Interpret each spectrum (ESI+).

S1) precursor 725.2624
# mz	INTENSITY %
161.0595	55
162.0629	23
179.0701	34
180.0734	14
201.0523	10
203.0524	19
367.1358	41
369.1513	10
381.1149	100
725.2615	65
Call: Likely formula C32H46O17 ([M+Na]+, ion C32H46NaO17+). Estimated probability 0.99. It comes off at 4.9 min.
Fragment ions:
161.0595 = C10H9O2+
179.0701 = C10H11O3+
201.0523 = C10H10NaO3+
203.0524 = C6H12NaO6+
367.1358 = C16H24NaO8+
369.1513 = C16H26NaO8+
381.1149 = C16H22NaO9+
725.2615 = C32H46NaO17+ (precursor)

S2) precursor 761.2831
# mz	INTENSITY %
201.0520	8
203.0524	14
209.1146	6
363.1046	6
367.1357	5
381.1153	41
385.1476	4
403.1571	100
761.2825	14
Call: Likely formula C32H50O19 ([M+Na]+, ion C32H50NaO19+). Estimated probability 0.95. It comes off at 4.9 min.
Fragment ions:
201.0520 = C10H10NaO3+
203.0524 = C6H12NaO6+
209.1146 = C10H18NaO3+
363.1046 = C16H20NaO8+
367.1357 = C16H24NaO8+
381.1153 = C16H22NaO9+
385.1476 = C16H26NaO9+
403.1571 = C16H28NaO10+
761.2825 = C32H50NaO19+ (precursor)

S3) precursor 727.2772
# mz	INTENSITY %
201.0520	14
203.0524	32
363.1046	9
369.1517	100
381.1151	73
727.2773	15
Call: Likely formula C32H48O17 ([M+Na]+, ion C32H48NaO17+). Estimated probability 0.98. It comes off at 4.8 min.
Fragment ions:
201.0520 = C10H10NaO3+
203.0524 = C6H12NaO6+
363.1046 = C16H20NaO8+
369.1517 = C16H26NaO8+
381.1151 = C16H22NaO9+
727.2773 = C32H48NaO17+ (precursor)

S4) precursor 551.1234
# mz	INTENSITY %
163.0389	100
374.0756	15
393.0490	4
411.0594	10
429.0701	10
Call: Unknown. It comes off at 3.7 min.

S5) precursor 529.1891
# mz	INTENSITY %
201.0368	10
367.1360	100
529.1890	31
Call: Ion formula C22H34NaO13+; adduct and structure open. Estimated probability 0.94. It comes off at 4.0 min.
Fragment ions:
201.0368 = C6H10NaO6+
367.1360 = C16H24NaO8+
529.1890 = C22H34NaO13+ (precursor)

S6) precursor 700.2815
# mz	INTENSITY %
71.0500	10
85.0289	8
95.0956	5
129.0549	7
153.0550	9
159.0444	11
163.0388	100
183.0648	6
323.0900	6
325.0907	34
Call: Likely formula C32H42O16 ([M+NH4]+, ion C32H46NO16+). Estimated probability 0.98. It comes off at 4.4 min.
Fragment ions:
71.0500 = C4H7O+
85.0289 = C4H5O2+
129.0549 = C6H9O3+
153.0550 = C8H9O3+
159.0444 = C10H7O2+
163.0388 = C9H7O3+
183.0648 = C9H11O4+
325.0907 = C15H17O8+

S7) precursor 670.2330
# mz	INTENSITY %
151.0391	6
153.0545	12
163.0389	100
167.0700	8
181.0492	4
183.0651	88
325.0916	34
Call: Likely formula C30H36O16 ([M+NH4]+, ion C30H40NO16+). Estimated probability 0.92. It comes off at 4.4 min.
Fragment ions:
151.0391 = C8H7O3+
153.0545 = C8H9O3+
163.0389 = C9H7O3+
167.0700 = C9H11O3+
181.0492 = C9H9O4+
183.0651 = C9H11O4+
325.0916 = C15H17O8+

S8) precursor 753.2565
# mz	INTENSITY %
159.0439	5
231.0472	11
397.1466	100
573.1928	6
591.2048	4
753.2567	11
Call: Likely formula C33H46O18 ([M+Na]+, ion C33H46NaO18+). Estimated probability 0.96. It comes off at 4.7 min.
Fragment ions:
159.0439 = C10H7O2+
231.0472 = C7H12NaO7+
397.1466 = C17H26NaO9+
573.1928 = C27H34NaO12+
591.2048 = C27H36NaO13+
753.2567 = C33H46NaO18+ (precursor)

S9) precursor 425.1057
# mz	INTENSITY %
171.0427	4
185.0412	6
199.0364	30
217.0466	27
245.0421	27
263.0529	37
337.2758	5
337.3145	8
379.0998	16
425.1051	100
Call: Likely formula C17H22O11 ([M+Na]+, ion C17H22NaO11+). Estimated probability 0.99. It comes off at 2.1 min.
Fragment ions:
171.0427 = C9H8NaO2+
199.0364 = C10H8NaO3+
217.0466 = C10H10NaO4+
245.0421 = C11H10NaO5+
263.0529 = C11H12NaO6+
379.0998 = C16H20NaO9+
425.1051 = C17H22NaO11+ (precursor)
Candidates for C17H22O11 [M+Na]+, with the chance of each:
O=COCC1=CCC2C(C(=O)O)=COC(OC3OC(CO)C(O)C(O)C3O)C12 (in silico): 0.12
not listed: 0.88

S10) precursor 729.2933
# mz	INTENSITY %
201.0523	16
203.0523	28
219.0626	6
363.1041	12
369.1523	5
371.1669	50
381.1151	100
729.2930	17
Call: Likely formula C32H50O17 ([M+Na]+, ion C32H50NaO17+). Estimated probability 0.99. It comes off at 4.9 min.
Fragment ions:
201.0523 = C10H10NaO3+
203.0523 = C6H12NaO6+
219.0626 = C10H12NaO4+
363.1041 = C16H20NaO8+
369.1523 = C16H26NaO8+
371.1669 = C16H28NaO8+
381.1151 = C16H22NaO9+
729.2930 = C32H50NaO17+ (precursor)

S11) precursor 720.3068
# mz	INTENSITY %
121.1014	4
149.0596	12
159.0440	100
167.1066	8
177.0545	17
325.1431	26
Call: Likely formula C32H46O17 ([M+NH4]+, ion C32H50NO17+). Estimated probability 0.99. It comes off at 4.5 min.
Fragment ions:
121.1014 = C9H13+
149.0596 = C9H9O2+
159.0440 = C10H7O2+
167.1066 = C10H15O2+
177.0545 = C10H9O3+
325.1431 = C20H21O4+

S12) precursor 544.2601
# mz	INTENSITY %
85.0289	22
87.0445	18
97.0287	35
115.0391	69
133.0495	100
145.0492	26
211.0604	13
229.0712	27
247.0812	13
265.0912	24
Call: Likely formula C22H38O14 ([M+NH4]+, ion C22H42NO14+). Estimated probability 0.99. It comes off at 4.1 min.
Fragment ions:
85.0289 = C4H5O2+
87.0445 = C4H7O2+
97.0287 = C5H5O2+
115.0391 = C5H7O3+
133.0495 = C5H9O4+
145.0492 = C6H9O4+
211.0604 = C10H11O5+
229.0712 = C10H13O6+
247.0812 = C10H15O7+
265.0912 = C10H17O8+

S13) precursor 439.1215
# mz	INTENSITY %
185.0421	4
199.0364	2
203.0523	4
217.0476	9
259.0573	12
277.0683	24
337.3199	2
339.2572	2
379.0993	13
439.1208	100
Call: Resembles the [M+Na]+ spectrum of Geniposide (COC(=O)C1=COC(OC2OC(CO)C(O)C(O)C2O)C2C(CO)=CCC12, m/z 411.1262); the precursor differs by +CO. Ion C18H24NaO11+, neutral C18H24O11. The link is tentative. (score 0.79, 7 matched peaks). It comes off at 3.9 min.
Fragment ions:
185.0421 = C6H10NaO5+
199.0364 = C10H8NaO3+
203.0523 = C6H12NaO6+
217.0476 = C10H10NaO4+
259.0573 = C12H12NaO5+
277.0683 = C12H14NaO6+
379.0993 = C16H20NaO9+
439.1208 = C18H24NaO11+ (precursor)

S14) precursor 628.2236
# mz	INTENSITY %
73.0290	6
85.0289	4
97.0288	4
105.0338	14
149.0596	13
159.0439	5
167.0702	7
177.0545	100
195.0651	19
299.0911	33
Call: Likely formula C28H34O15 ([M+NH4]+, ion C28H38NO15+). Estimated probability 1.00. It comes off at 4.9 min.
Fragment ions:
73.0290 = C3H5O2+
85.0289 = C4H5O2+
97.0288 = C5H5O2+
105.0338 = C7H5O+
149.0596 = C9H9O2+
159.0439 = C10H7O2+
167.0702 = C9H11O3+
177.0545 = C10H9O3+
195.0651 = C10H11O4+
299.0911 = C17H15O5+

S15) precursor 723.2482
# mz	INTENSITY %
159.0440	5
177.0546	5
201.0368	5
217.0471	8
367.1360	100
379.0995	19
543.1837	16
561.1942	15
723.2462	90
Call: Likely formula C32H44O17 ([M+Na]+, ion C32H44NaO17+). Estimated probability 0.99. It comes off at 4.7 min.
Fragment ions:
159.0440 = C10H7O2+
177.0546 = C10H9O3+
201.0368 = C6H10NaO6+
217.0471 = C10H10NaO4+
367.1360 = C16H24NaO8+
379.0995 = C16H20NaO9+
543.1837 = C26H32NaO11+
561.1942 = C26H34NaO12+
723.2462 = C32H44NaO17+ (precursor)

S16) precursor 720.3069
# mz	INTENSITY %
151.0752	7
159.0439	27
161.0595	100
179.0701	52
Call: Likely formula C32H46O17 ([M+NH4]+, ion C32H50NO17+). Estimated probability 0.92. It comes off at 4.9 min.
Fragment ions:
151.0752 = C9H11O2+
159.0439 = C10H7O2+
161.0595 = C10H9O2+
179.0701 = C10H11O3+

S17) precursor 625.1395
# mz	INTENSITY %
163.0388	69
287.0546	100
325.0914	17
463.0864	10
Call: Likely formula C27H28O17 ([M+H]+, ion C27H29O17+). Class: Flavonoids. Estimated probability 0.89. It comes off at 4.3 min.
Fragment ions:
163.0388 = C9H7O3+
287.0546 = C15H11O6+
325.0914 = C15H17O8+
463.0864 = C21H19O12+

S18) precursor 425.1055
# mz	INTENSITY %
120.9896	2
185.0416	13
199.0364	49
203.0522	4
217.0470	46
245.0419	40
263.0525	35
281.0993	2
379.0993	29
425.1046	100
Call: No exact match. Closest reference: Geniposide, COC(=O)C1=COC(OC2OC(CO)C(O)C(O)C2O)C2C(CO)=CCC12 ([M+Na]+ 411.1262), shifted by +13.9793 (+O -H2). Likely C17H22O11, observed as [M+Na]+. The scaffold is a hypothesis. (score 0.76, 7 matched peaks). It comes off at 3.3 min.
Fragment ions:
185.0416 = C6H10NaO5+
199.0364 = C10H8NaO3+
203.0522 = C6H12NaO6+
217.0470 = C10H10NaO4+
245.0419 = C11H10NaO5+
263.0525 = C11H12NaO6+
379.0993 = C16H20NaO9+
425.1046 = C17H22NaO11+ (precursor)

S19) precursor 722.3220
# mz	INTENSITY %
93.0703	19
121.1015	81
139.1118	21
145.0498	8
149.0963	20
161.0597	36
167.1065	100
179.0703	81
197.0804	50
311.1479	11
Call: Likely formula C32H48O17 ([M+NH4]+, ion C32H52NO17+). Estimated probability 0.98. It comes off at 5.0 min.
Fragment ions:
93.0703 = C7H9+
121.1015 = C9H13+
139.1118 = C9H15O+
145.0498 = C6H9O4+
149.0963 = C10H13O+
161.0597 = C10H9O2+
167.1065 = C10H15O2+
179.0703 = C10H11O3+
197.0804 = C10H13O4+
311.1479 = C16H23O6+

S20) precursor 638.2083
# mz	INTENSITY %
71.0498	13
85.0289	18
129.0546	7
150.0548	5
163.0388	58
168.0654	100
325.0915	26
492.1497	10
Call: Ion formula C29H36NO15+; adduct and structure open. Estimated probability 0.99. It comes off at 3.8 min.
Fragment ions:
71.0498 = C4H7O+
85.0289 = C4H5O2+
129.0546 = C6H9O3+
150.0548 = C8H8NO2+
163.0388 = C9H7O3+
168.0654 = C8H10NO3+
325.0915 = C15H17O8+
492.1497 = C23H26NO11+

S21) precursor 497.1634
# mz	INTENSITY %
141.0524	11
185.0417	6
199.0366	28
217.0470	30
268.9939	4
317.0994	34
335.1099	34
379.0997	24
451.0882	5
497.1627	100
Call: Likely formula C21H30O12 ([M+Na]+, ion C21H30NaO12+). Estimated probability 1.00. It comes off at 3.8 min.
Fragment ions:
141.0524 = C5H10NaO3+
185.0417 = C6H10NaO5+
199.0366 = C10H8NaO3+
217.0470 = C10H10NaO4+
317.0994 = C15H18NaO6+
335.1099 = C15H20NaO7+
379.0997 = C16H20NaO9+
497.1627 = C21H30NaO12+ (precursor)

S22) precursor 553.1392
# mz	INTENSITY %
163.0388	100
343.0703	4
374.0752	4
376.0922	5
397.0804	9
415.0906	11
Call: No confident match or formula. It comes off at 3.7 min.

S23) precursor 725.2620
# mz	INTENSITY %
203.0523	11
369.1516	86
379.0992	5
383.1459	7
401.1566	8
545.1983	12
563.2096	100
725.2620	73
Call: Likely formula C32H46O17 ([M+Na]+, ion C32H46NaO17+). Estimated probability 0.99. It comes off at 4.5 min.
Fragment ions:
203.0523 = C6H12NaO6+
369.1516 = C16H26NaO8+
379.0992 = C16H20NaO9+
383.1459 = C20H24NaO6+
401.1566 = C20H26NaO7+
545.1983 = C26H34NaO11+
563.2096 = C26H36NaO12+
725.2620 = C32H46NaO17+ (precursor)

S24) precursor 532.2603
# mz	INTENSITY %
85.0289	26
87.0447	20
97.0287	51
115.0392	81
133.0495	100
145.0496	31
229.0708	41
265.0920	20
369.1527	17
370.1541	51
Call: Likely formula C21H38O14 ([M+NH4]+, ion C21H42NO14+). Estimated probability 0.99. It comes off at 3.9 min.
Fragment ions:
85.0289 = C4H5O2+
87.0447 = C4H7O2+
97.0287 = C5H5O2+
115.0392 = C5H7O3+
133.0495 = C5H9O4+
145.0496 = C6H9O4+
229.0708 = C10H13O6+
265.0920 = C10H17O8+

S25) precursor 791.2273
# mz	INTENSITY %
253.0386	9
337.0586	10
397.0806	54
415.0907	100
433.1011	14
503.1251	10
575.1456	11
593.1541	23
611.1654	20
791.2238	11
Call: Unknown. It comes off at 2.6 min.

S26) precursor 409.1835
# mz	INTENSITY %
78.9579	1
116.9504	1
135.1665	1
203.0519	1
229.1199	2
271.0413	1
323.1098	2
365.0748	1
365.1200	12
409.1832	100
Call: Likely formula C19H30O8 ([M+Na]+, ion C19H30NaO8+). Estimated probability 0.96. It comes off at 3.9 min.
Fragment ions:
203.0519 = C6H12NaO6+
229.1199 = C13H18NaO2+
323.1098 = C14H20NaO7+
365.1200 = C16H22NaO8+
409.1832 = C19H30NaO8+ (precursor)
Candidates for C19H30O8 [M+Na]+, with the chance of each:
CC(=O)C=CC12OC1(C)CC(OC1OC(CO)C(O)C(O)C1O)CC2(C)C: 0.06
Citroside A, CC(=O)C=C=C1C(C)(C)CC(O)CC1(C)OC1OC(CO)C(O)C(O)C1O: 0.06
CC1=C(C=CC(C)OC2OC(CO)C(O)C(O)C2O)C(C)(C)CC(O)C1=O: 0.05
CC(=O)C=C(O)C1=C(C)CC(OC2OC(CO)C(O)C(O)C2O)CC1(C)C: 0.05
not listed: 0.78

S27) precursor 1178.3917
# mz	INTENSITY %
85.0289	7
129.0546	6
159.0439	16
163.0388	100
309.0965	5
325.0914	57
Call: Ion formula C54H68NO28+; adduct and structure open. This ion alone may not settle the call. Estimated probability 0.90. It comes off at 4.4 min.
Fragment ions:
85.0289 = C4H5O2+
129.0546 = C6H9O3+
159.0439 = C10H7O2+
163.0388 = C9H7O3+
309.0965 = C15H17O7+
325.0914 = C15H17O8+

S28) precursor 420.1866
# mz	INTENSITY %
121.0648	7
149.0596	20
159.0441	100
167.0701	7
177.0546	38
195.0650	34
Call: Likely formula C18H26O10 ([M+NH4]+, ion C18H30NO10+). Estimated probability 0.81. It comes off at 2.3 min.
Fragment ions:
121.0648 = C8H9O+
149.0596 = C9H9O2+
159.0441 = C10H7O2+
167.0701 = C9H11O3+
177.0546 = C10H9O3+
195.0650 = C10H11O4+

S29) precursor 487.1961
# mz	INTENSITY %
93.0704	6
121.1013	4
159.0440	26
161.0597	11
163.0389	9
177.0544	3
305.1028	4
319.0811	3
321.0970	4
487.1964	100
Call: Best ion formula, uncertain: C26H31O9+. Estimated probability 0.90. It comes off at 4.6 min.
Fragment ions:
93.0704 = C7H9+
121.1013 = C9H13+
159.0440 = C10H7O2+
161.0597 = C10H9O2+
163.0389 = C9H7O3+
177.0544 = C10H9O3+
305.1028 = C16H17O6+
319.0811 = C16H15O7+
321.0970 = C16H17O7+
487.1964 = C26H31O9+ (precursor)

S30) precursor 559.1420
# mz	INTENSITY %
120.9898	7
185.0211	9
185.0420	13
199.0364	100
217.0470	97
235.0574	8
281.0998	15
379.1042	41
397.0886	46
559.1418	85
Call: Likely formula C25H28O13 ([M+Na]+, ion C25H28NaO13+). Estimated probability 1.00. It comes off at 4.5 min.
Fragment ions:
120.9898 = C4H2NaO3+
185.0211 = C9H6NaO3+
185.0420 = C6H10NaO5+
199.0364 = C10H8NaO3+
217.0470 = C10H10NaO4+
235.0574 = C10H12NaO5+
281.0998 = C12H18NaO6+
379.1042 = C18H19O9+
397.0886 = C19H18NaO8+
559.1418 = C25H28NaO13+ (precursor)

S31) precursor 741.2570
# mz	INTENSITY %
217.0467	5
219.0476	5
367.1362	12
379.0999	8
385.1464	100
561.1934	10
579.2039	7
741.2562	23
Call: Likely formula C32H46O18 ([M+Na]+, ion C32H46NaO18+). Estimated probability 0.99. It comes off at 4.6 min.
Fragment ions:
217.0467 = C10H10NaO4+
219.0476 = C6H12NaO7+
367.1362 = C16H24NaO8+
379.0999 = C16H20NaO9+
385.1464 = C16H26NaO9+
561.1934 = C26H34NaO12+
579.2039 = C26H36NaO13+
741.2562 = C32H46NaO18+ (precursor)

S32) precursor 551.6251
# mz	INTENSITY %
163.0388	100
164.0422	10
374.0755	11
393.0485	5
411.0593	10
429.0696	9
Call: No confident match or formula. It comes off at 3.7 min.

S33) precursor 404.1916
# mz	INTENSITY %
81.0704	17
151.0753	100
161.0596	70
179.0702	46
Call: Best ion formula, uncertain: C18H30NO9+. This ion alone may not settle the call. Estimated probability 0.82. It comes off at 3.7 min.
Fragment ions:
81.0704 = C6H9+
151.0753 = C9H11O2+
161.0596 = C10H9O2+
179.0702 = C10H11O3+

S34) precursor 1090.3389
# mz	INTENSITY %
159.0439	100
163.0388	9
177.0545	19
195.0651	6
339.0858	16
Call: Likely formula C25H28O13 ([2M+NH4]+, ion C50H60NO26+). This ion alone may not settle the call. Estimated probability 0.93. It comes off at 4.5 min.
Fragment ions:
159.0439 = C10H7O2+
163.0388 = C9H7O3+
177.0545 = C10H9O3+
195.0651 = C10H11O4+
339.0858 = C19H15O6+

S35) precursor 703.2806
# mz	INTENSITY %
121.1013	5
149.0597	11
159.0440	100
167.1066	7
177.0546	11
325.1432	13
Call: Ion formula C32H47O17+; adduct and structure open. This ion alone may not settle the call. Estimated probability 0.97. It comes off at 4.5 min.
Fragment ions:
121.1013 = C9H13+
149.0597 = C9H9O2+
159.0440 = C10H7O2+
167.1066 = C10H15O2+
177.0546 = C10H9O3+
325.1432 = C20H21O4+

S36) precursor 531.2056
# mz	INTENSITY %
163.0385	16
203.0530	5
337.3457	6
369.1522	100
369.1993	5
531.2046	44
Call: Likely formula C22H36O13 ([M+Na]+, ion C22H36NaO13+). Estimated probability 0.97. It comes off at 3.5 min.
Fragment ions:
163.0385 = C9H7O3+
203.0530 = C6H12NaO6+
369.1522 = C16H26NaO8+
531.2046 = C22H36NaO13+ (precursor)

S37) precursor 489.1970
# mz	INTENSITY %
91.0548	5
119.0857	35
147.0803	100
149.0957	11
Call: Best ion formula, uncertain: C22H33O12+. Estimated probability 0.80. It comes off at 3.5 min.
Fragment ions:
91.0548 = C7H7+
119.0857 = C9H11+
147.0803 = C10H11O+
149.0957 = C10H13O+

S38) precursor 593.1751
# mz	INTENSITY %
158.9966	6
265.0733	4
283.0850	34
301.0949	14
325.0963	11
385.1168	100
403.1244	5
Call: No confident match or formula. It comes off at 3.9 min.

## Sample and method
Organism: Rotheca myricoides
MS platform: Orbitrap Fusion
Setting: botanical garden, adult live plants
Material: leaf
Dataset: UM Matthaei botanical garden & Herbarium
Keywords: Plant peptides
MassIVE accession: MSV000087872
